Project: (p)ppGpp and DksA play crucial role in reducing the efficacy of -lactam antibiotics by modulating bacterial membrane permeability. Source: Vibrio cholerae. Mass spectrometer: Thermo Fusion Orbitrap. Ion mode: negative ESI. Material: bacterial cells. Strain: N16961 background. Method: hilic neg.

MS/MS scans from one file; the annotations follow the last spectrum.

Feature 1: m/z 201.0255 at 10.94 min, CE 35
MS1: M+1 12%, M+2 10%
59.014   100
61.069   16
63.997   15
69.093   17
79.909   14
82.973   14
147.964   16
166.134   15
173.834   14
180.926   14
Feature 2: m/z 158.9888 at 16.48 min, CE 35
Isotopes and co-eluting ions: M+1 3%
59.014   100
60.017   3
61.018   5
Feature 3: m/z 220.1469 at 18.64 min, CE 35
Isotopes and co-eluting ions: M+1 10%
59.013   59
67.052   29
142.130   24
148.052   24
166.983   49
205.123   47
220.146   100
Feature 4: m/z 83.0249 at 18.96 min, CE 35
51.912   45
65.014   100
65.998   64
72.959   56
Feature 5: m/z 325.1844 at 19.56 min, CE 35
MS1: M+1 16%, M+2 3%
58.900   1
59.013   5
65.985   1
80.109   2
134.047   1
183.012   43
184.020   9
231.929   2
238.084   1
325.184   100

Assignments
1 (201.0255): Not annotated.
2 (158.9888): Unassigned.
3 (220.1469): Unassigned.
4 (83.0249): Composition C3H3N2O-; not identified further.
Candidates for C3H4N2O [M-H]-, with the chance of each: 25% Cyanoacetamide, N#CCC(N)=O; 3% 1,3-Dihydroimidazol-2-one, O=c1[nH]cc[nH]1; 72% none of these
Peak formulas, by exact mass: 65.998 C3NO- (loss of NH3); 65.014 C3HN2- (loss of H2O)
5 (325.1844): C18H29O3S-; most likely C18H30O3S as [M-H]-. No structure assigned. Class: Benzene and substituted derivatives.
Candidates for C18H30O3S [M-H]-, with the chance of each: 24% 4-dodecan-2-ylbenzenesulfonic acid, CCCCCCCCCCC(C)c1ccc(S(=O)(=O)O)cc1; 23% 4-dodecan-3-ylbenzenesulfonic acid, CCCCCCCCCC(CC)c1ccc(S(=O)(=O)O)cc1; 5% Dodecylbenzenesulfonic acid, CCCCCCCCCCCCc1ccc(S(=O)(=O)O)cc1; 48% none of these
Peak formulas, by exact mass: 325.184 C18H29O3S- (precursor); 184.020 C8H8O3S-•; 183.012 C8H7O3S-; 59.013 C2H3O2-
